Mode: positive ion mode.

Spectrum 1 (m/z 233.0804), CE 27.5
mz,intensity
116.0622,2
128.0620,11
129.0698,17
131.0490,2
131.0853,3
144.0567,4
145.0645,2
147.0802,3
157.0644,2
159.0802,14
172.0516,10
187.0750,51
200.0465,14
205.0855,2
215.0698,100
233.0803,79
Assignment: Likely formula C13H12O4 ([M+H]+, ion C13H13O4+).
Annotated peaks: 233.0803: precursor; 215.0698: C13H11O3+ (loss of H2O); 200.0465: C12H8O3+•; 187.0750: C12H11O2+ (loss of CH2O2); 159.0802: C11H11O+ (loss of C2H2O3); 129.0698: C10H9+; 128.0620: C10H8+•
Ranked candidates for C13H12O4 [M+H]+: 0.26 Dihydrocoriandrin, COc1c2c(cc3occc13)CC(C)OC2=O; 0.74 not listed

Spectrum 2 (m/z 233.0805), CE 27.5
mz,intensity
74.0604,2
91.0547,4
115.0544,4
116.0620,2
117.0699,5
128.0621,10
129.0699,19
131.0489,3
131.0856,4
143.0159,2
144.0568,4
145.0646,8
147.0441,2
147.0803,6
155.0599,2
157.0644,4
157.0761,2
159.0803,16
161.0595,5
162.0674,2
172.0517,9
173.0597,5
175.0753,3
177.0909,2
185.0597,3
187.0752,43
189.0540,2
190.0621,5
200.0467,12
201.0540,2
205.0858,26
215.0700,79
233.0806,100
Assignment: Likely formula C13H12O4 ([M+H]+, ion C13H13O4+).
Annotated peaks: 233.0806: precursor; 215.0700: C13H11O3+ (loss of H2O); 205.0858: C12H13O3+ (loss of CO); 200.0467: C12H8O3+•; 187.0752: C12H11O2+ (loss of CH2O2); 173.0597: C11H9O2+ (loss of C2H4O2); 172.0517: C11H8O2+•; 161.0595: C10H9O2+ (loss of C3H4O2); 159.0803: C11H11O+ (loss of C2H2O3); 157.0644: C11H9O+ (loss of C2H4O3); 147.0803: C10H11O+ (loss of C3H2O3); 145.0646: C10H9O+ (loss of C3H4O3); 131.0856: C10H11+; 129.0699: C10H9+; 128.0621: C10H8+•; 117.0699: C9H9+; 115.0544: C9H7+; 91.0547: C7H7+
Ranked candidates for C13H12O4 [M+H]+: 0.26 Dihydrocoriandrin, COc1c2c(cc3occc13)CC(C)OC2=O; 0.74 not listed

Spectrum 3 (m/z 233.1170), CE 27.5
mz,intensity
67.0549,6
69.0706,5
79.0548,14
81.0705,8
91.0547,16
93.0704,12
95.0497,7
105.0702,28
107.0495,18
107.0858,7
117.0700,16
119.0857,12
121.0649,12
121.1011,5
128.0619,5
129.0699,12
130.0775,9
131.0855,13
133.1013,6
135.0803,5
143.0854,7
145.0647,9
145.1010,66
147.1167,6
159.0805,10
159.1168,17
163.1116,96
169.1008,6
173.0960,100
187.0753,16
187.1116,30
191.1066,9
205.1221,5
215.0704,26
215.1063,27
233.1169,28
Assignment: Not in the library, but it fragments like a known compound (CCC=Cc1oc(O)c2c1CCC=C2) offset by +42.0106 = +C2H2O. That gives C14H16O3 ([M+H]+). The scaffold is a hypothesis. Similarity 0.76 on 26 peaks.
Annotated peaks: 233.1169: precursor; 215.1063: C14H15O2+ (loss of H2O); 205.1221: C13H17O2+ (loss of CO); 191.1066: C12H15O2+ (loss of C2H2O); 187.1116: C13H15O+ (loss of CH2O2); 187.0753: C12H11O2+ (loss of C2H6O); 173.0960: C12H13O+ (loss of C2H4O2); 163.1116: C11H15O+ (loss of C3H2O2); 159.0805: C11H11O+ (loss of C3H6O2); 145.1010: C11H13+ (loss of C3H4O3); 145.0647: C10H9O+ (loss of C4H8O2); 143.0854: C11H11+ (loss of C3H6O3); 135.0803: C9H11O+ (loss of C5H6O2); 131.0855: C10H11+; 129.0699: C10H9+; 121.1011: C9H13+; 121.0649: C8H9O+; 119.0857: C9H11+; 117.0700: C9H9+; 107.0858: C8H11+; 107.0495: C7H7O+; 105.0702: C8H9+; 95.0497: C6H7O+; 93.0704: C7H9+; 91.0547: C7H7+; 81.0705: C6H9+; 79.0548: C6H7+; 67.0549: C5H7+

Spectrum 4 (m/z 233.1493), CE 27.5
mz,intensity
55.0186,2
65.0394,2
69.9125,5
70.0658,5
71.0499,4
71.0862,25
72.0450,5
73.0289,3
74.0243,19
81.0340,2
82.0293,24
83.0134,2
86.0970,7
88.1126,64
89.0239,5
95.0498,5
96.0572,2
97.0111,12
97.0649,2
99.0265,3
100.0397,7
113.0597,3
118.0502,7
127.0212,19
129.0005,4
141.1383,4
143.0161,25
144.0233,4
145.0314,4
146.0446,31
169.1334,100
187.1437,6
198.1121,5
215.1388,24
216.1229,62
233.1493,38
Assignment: Likely formula C10H20N2O4 ([M+H]+, ion C10H21N2O4+).
Annotated peaks: 233.1493: precursor; 216.1229: C10H18NO4+ (loss of NH3); 215.1388: C10H19N2O3+ (loss of H2O); 198.1121: C10H16NO3+ (loss of H2O + NH3); 187.1437: C9H19N2O2+ (loss of CH2O2); 169.1334: C9H17N2O+ (loss of CH2O2 + H2O); 146.0446: C5H8NO4+ (loss of C5H13N); 141.1383: C8H17N2+ (loss of C2H4O4); 118.0502: C4H8NO3+; 100.0397: C4H6NO2+; 95.0498: C6H7O+; 89.0239: C3H5O3+; 88.1126: C5H14N+; 86.0970: C5H12N+; 82.0293: C4H4NO+; 74.0243: C2H4NO2+; 72.0450: C3H6NO+; 71.0862: C5H11+; 71.0499: C4H7O+; 70.0658: C4H8N+
Ranked candidates for C10H20N2O4 [M+H]+: 0.35 CCC(C)CNC(=O)C(O)CC(N)C(=O)O; 0.65 not listed

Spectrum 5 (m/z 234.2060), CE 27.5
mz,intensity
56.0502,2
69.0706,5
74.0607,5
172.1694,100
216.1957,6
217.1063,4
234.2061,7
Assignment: Composition C12H28NO3+; not identified further.
Annotated peaks: 234.2061: precursor; 216.1957: C12H26NO2+ (loss of H2O); 172.1694: C10H22NO+ (loss of C2H6O2); 74.0607: C3H8NO+; 69.0706: C5H9+

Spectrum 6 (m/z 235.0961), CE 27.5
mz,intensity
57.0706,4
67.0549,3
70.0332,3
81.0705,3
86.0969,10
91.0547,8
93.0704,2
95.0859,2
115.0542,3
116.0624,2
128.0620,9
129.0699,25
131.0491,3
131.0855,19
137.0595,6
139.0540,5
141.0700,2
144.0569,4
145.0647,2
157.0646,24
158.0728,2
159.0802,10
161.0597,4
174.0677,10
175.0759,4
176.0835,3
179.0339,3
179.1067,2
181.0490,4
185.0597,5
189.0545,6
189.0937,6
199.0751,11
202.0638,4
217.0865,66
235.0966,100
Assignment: Formula only (level 4): C13H14O4, [M+H]+.
Annotated peaks: 235.0966: precursor; 217.0865: C13H13O3+ (loss of H2O); 199.0751: C13H11O2+ (loss of 2 H2O); 189.0545: C11H9O3+ (loss of C2H6O); 185.0597: C12H9O2+ (loss of CH6O2); 181.0490: C9H9O4+ (loss of C4H6); 179.0339: C9H7O4+ (loss of C4H8); 175.0759: C11H11O2+ (loss of C2H4O2); 174.0677: C11H10O2+•; 161.0597: C10H9O2+ (loss of C3H6O2); 159.0802: C11H11O+ (loss of C2H4O3); 157.0646: C11H9O+ (loss of C2H6O3); 139.0540: C11H7+ (loss of C2H8O4); 137.0595: C8H9O2+ (loss of C5H6O2); 131.0855: C10H11+; 131.0491: C9H7O+; 129.0699: C10H9+; 128.0620: C10H8+•; 115.0542: C9H7+; 91.0547: C7H7+; 81.0705: C6H9+; 67.0549: C5H7+; 57.0706: C4H9+

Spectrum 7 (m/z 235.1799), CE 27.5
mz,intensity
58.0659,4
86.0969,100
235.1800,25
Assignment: Likely formula C14H22N2O ([M+H]+, ion C14H23N2O+).
Annotated peaks: 235.1800: precursor; 86.0969: C5H12N+

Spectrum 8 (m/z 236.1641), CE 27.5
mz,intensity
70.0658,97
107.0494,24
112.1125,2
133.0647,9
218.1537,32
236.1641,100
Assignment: Likely formula C14H21NO2 ([M+H]+, ion C14H22NO2+).
Annotated peaks: 236.1641: precursor; 218.1537: C14H20NO+ (loss of H2O); 133.0647: C9H9O+; 107.0494: C7H7O+; 70.0658: C4H8N+

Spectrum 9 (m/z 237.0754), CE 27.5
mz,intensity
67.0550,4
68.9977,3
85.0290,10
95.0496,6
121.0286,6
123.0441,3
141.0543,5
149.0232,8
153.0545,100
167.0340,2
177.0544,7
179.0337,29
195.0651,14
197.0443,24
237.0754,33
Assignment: Likely formula C12H12O5 ([M+H]+, ion C12H13O5+).
Annotated peaks: 237.0754: precursor; 197.0443: C9H9O5+ (loss of C3H4); 195.0651: C10H11O4+ (loss of C2H2O); 179.0337: C9H7O4+ (loss of C3H6O); 177.0544: C10H9O3+ (loss of C2H4O2); 153.0545: C8H9O3+ (loss of C4H4O2); 149.0232: C8H5O3+ (loss of C4H8O2); 141.0543: C7H9O3+ (loss of C5H4O2); 121.0286: C7H5O2+; 95.0496: C6H7O+; 85.0290: C4H5O2+

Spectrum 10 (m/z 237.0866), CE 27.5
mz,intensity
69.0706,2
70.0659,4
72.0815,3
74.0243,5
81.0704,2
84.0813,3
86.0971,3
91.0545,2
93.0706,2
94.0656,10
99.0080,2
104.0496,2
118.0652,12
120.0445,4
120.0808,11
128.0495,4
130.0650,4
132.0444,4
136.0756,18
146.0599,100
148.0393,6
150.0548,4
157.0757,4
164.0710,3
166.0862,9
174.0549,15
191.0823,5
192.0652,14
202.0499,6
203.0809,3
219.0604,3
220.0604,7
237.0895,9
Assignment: C11H12N2O4, [M+H]+: Formylkynurenine or an isomer (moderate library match). NC(CC(=O)c1ccccc1NC=O)C(=O)O. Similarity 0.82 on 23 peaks.
Annotated peaks: 237.0895: precursor; 220.0604: C11H10NO4+ (loss of NH3); 202.0499: C11H8NO3+ (loss of H2O + NH3); 192.0652: C10H10NO3+ (loss of CH3NO); 191.0823: C10H11N2O2+ (loss of CH2O2); 174.0549: C10H8NO2+ (loss of CH5NO2); 164.0710: C9H10NO2+ (loss of C2H3NO2); 150.0548: C8H8NO2+ (loss of C3H5NO2); 148.0393: C8H6NO2+ (loss of C3H7NO2); 146.0599: C9H8NO+ (loss of C2H5NO3); 136.0756: C8H10NO+; 132.0444: C8H6NO+; 130.0650: C9H8N+; 120.0445: C7H6NO+; 118.0652: C8H8N+; 104.0496: C7H6N+; 99.0080: C4H3O3+; 94.0656: C6H8N+; 91.0545: C7H7+; 84.0813: C5H10N+; 74.0243: C2H4NO2+; 70.0659: C4H8N+

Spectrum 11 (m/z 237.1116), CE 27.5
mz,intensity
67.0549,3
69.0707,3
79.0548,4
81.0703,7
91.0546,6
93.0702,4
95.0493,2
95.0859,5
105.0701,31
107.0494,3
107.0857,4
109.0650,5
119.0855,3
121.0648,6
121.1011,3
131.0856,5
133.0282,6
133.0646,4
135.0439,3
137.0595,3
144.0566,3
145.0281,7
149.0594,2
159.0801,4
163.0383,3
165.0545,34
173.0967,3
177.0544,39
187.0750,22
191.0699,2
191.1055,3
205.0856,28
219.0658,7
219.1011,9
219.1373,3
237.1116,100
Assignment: Likely formula C13H16O4 ([M+H]+, ion C13H17O4+).
Annotated peaks: 237.1116: precursor; 219.1011: C13H15O3+ (loss of H2O); 205.0856: C12H13O3+ (loss of CH4O); 191.0699: C11H11O3+ (loss of C2H6O); 187.0750: C12H11O2+ (loss of CH6O2); 177.0544: C10H9O3+ (loss of C3H8O); 173.0967: C12H13O+ (loss of CH2O2 + H2O); 165.0545: C9H9O3+ (loss of C4H8O); 163.0383: C9H7O3+ (loss of C4H10O); 159.0801: C11H11O+ (loss of C2H6O3); 149.0594: C9H9O2+ (loss of C4H8O2); 137.0595: C8H9O2+; 135.0439: C8H7O2+; 133.0646: C9H9O+; 133.0282: C8H5O2+; 131.0856: C10H11+; 121.1011: C9H13+; 121.0648: C8H9O+; 119.0855: C9H11+; 109.0650: C7H9O+; 107.0857: C8H11+; 107.0494: C7H7O+; 105.0701: C8H9+; 95.0859: C7H11+; 95.0493: C6H7O+; 93.0702: C7H9+; 91.0546: C7H7+; 81.0703: C6H9+; 79.0548: C6H7+; 69.0707: C5H9+; 67.0549: C5H7+
Ranked candidates for C13H16O4 [M+H]+: 0.21 Anodendroic acid methyl ester, COC(=O)c1ccc2c(c1)CC(C(C)(C)O)O2; 0.79 not listed

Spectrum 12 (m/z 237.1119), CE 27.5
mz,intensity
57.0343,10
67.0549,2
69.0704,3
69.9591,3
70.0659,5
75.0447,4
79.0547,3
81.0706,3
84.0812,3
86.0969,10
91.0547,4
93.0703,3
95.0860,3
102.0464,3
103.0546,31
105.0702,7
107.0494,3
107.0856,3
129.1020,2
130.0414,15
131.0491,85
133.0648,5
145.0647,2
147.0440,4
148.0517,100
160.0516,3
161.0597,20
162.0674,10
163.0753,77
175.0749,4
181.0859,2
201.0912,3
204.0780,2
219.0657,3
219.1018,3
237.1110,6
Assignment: Composition C13H17O4+; not identified further.
Annotated peaks: 237.1110: precursor; 163.0753: C10H11O2+ (loss of C3H6O2); 162.0674: C10H10O2+•; 161.0597: C10H9O2+ (loss of C3H8O2); 148.0517: C9H8O2+•; 147.0440: C9H7O2+ (loss of C4H10O2); 133.0648: C9H9O+; 131.0491: C9H7O+; 130.0414: C9H6O+•; 105.0702: C8H9+; 103.0546: C8H7+; 91.0547: C7H7+; 75.0447: C3H7O2+; 57.0343: C3H5O+

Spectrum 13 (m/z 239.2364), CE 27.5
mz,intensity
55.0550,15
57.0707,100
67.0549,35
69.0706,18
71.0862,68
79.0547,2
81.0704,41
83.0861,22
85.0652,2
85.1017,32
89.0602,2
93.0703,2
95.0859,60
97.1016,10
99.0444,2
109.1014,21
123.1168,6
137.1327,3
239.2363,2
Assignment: Composition C16H31O+; not identified further.
Annotated peaks: 239.2363: precursor; 123.1168: C9H15+; 109.1014: C8H13+; 97.1016: C7H13+; 95.0859: C7H11+; 85.1017: C6H13+; 83.0861: C6H11+; 81.0704: C6H9+; 71.0862: C5H11+; 69.0706: C5H9+; 67.0549: C5H7+; 57.0707: C4H9+; 55.0550: C4H7+

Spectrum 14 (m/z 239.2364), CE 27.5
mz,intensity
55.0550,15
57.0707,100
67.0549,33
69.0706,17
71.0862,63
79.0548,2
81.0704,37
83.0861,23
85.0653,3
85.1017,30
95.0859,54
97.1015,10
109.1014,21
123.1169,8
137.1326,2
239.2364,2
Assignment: Composition C16H31O+; not identified further.
Annotated peaks: 239.2364: precursor; 123.1169: C9H15+; 109.1014: C8H13+; 97.1015: C7H13+; 95.0859: C7H11+; 85.1017: C6H13+; 83.0861: C6H11+; 81.0704: C6H9+; 71.0862: C5H11+; 69.0706: C5H9+; 67.0549: C5H7+; 57.0707: C4H9+; 55.0550: C4H7+

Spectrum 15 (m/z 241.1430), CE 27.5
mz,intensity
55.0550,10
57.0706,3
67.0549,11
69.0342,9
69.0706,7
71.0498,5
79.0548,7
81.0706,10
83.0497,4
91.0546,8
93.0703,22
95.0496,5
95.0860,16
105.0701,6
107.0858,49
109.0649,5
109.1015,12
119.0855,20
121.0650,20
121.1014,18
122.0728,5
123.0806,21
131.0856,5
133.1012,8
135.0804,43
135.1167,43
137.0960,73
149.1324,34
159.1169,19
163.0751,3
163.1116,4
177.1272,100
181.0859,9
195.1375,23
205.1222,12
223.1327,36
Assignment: Likely formula C13H20O4 ([M+H]+, ion C13H21O4+).
Annotated peaks: 223.1327: C13H19O3+ (loss of H2O); 205.1222: C13H17O2+ (loss of 2 H2O); 195.1375: C12H19O2+ (loss of CH2O2); 181.0859: C10H13O3+ (loss of C3H8O); 177.1272: C12H17O+ (loss of CH2O2 + H2O); 163.1116: C11H15O+ (loss of C2H6O3); 159.1169: C12H15+ (loss of CH6O4); 149.1324: C11H17+ (loss of C2H4O4); 137.0960: C9H13O+; 135.1167: C10H15+; 135.0804: C9H11O+; 133.1012: C10H13+; 131.0856: C10H11+; 123.0806: C8H11O+; 121.1014: C9H13+; 121.0650: C8H9O+; 119.0855: C9H11+; 109.1015: C8H13+; 109.0649: C7H9O+; 107.0858: C8H11+; 105.0701: C8H9+; 95.0860: C7H11+; 95.0496: C6H7O+; 93.0703: C7H9+; 91.0546: C7H7+; 81.0706: C6H9+; 79.0548: C6H7+; 71.0498: C4H7O+; 69.0706: C5H9+; 69.0342: C4H5O+; 67.0549: C5H7+; 55.0550: C4H7+

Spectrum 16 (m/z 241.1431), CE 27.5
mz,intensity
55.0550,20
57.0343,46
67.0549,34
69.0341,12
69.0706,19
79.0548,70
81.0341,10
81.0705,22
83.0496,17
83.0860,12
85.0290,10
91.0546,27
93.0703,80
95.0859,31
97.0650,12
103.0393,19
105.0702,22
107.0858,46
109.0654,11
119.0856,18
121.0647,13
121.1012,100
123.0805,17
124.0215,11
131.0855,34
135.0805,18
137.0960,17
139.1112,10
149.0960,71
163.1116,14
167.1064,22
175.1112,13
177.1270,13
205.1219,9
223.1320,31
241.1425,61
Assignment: Composition C13H21O4+; not identified further.
Annotated peaks: 241.1425: precursor; 205.1219: C13H17O2+ (loss of 2 H2O); 177.1270: C12H17O+ (loss of CH2O2 + H2O); 175.1112: C12H15O+ (loss of CH6O3); 167.1064: C10H15O2+ (loss of C3H6O2); 163.1116: C11H15O+ (loss of C2H6O3); 149.0960: C10H13O+ (loss of C3H8O3); 139.1112: C9H15O+; 137.0960: C9H13O+; 135.0805: C9H11O+; 131.0855: C10H11+; 123.0805: C8H11O+; 121.1012: C9H13+; 121.0647: C8H9O+; 119.0856: C9H11+; 109.0654: C7H9O+; 107.0858: C8H11+; 105.0702: C8H9+; 103.0393: C4H7O3+; 97.0650: C6H9O+; 95.0859: C7H11+; 93.0703: C7H9+; 91.0546: C7H7+; 85.0290: C4H5O2+; 83.0860: C6H11+; 83.0496: C5H7O+; 81.0705: C6H9+; 81.0341: C5H5O+; 79.0548: C6H7+; 69.0706: C5H9+; 69.0341: C4H5O+; 67.0549: C5H7+; 57.0343: C3H5O+; 55.0550: C4H7+

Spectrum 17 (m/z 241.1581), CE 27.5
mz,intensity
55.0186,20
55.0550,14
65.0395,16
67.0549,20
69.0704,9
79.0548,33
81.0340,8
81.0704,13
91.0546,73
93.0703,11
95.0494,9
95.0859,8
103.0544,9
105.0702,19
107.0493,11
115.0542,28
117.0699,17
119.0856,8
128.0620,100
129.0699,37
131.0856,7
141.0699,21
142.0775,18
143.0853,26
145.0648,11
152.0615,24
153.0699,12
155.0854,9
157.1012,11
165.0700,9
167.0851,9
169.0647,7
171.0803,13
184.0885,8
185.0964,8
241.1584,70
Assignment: Composition C17H21O+; not identified further.
Annotated peaks: 241.1584: precursor; 185.0964: C13H13O+ (loss of C4H8); 171.0803: C12H11O+ (loss of C5H10); 169.0647: C12H9O+ (loss of C5H12); 167.0851: C13H11+ (loss of C4H10O); 157.1012: C12H13+ (loss of C5H8O); 155.0854: C12H11+ (loss of C5H10O); 153.0699: C12H9+ (loss of C5H12O); 152.0615: C12H8+•; 145.0648: C10H9O+ (loss of C7H12); 143.0853: C11H11+ (loss of C6H10O); 142.0775: C11H10+•; 141.0699: C11H9+; 131.0856: C10H11+; 129.0699: C10H9+; 128.0620: C10H8+•; 119.0856: C9H11+; 117.0699: C9H9+; 115.0542: C9H7+; 107.0493: C7H7O+; 105.0702: C8H9+; 103.0544: C8H7+; 95.0859: C7H11+; 95.0494: C6H7O+; 93.0703: C7H9+; 91.0546: C7H7+; 81.0704: C6H9+; 81.0340: C5H5O+; 79.0548: C6H7+; 69.0704: C5H9+; 67.0549: C5H7+; 65.0395: C5H5+; 55.0550: C4H7+; 55.0186: C3H3O+

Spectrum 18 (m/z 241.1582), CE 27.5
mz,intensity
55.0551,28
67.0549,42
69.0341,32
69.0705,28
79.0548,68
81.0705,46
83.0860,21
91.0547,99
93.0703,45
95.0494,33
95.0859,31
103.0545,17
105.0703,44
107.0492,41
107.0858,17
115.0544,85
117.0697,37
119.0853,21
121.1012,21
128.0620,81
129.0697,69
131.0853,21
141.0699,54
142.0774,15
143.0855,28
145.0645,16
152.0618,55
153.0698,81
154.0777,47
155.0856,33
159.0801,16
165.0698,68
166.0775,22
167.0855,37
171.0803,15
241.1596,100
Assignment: Composition C17H21O+; not identified further.
Annotated peaks: 241.1596: precursor; 171.0803: C12H11O+ (loss of C5H10); 167.0855: C13H11+ (loss of C4H10O); 166.0775: C13H10+•; 159.0801: C11H11O+ (loss of C6H10); 155.0856: C12H11+ (loss of C5H10O); 154.0777: C12H10+•; 153.0698: C12H9+ (loss of C5H12O); 152.0618: C12H8+•; 145.0645: C10H9O+ (loss of C7H12); 143.0855: C11H11+ (loss of C6H10O); 142.0774: C11H10+•; 141.0699: C11H9+; 131.0853: C10H11+; 129.0697: C10H9+; 128.0620: C10H8+•; 121.1012: C9H13+; 119.0853: C9H11+; 117.0697: C9H9+; 115.0544: C9H7+; 107.0858: C8H11+; 107.0492: C7H7O+; 105.0703: C8H9+; 103.0545: C8H7+; 95.0859: C7H11+; 95.0494: C6H7O+; 93.0703: C7H9+; 91.0547: C7H7+; 83.0860: C6H11+; 81.0705: C6H9+; 79.0548: C6H7+; 69.0705: C5H9+; 69.0341: C4H5O+; 67.0549: C5H7+; 55.0551: C4H7+

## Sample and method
Source given for the study: Coriandrum sativum
MS platform: Q Exactive
Study: Reference metabolome of Coriandrum sativum, several tissues, redundant spectra removed
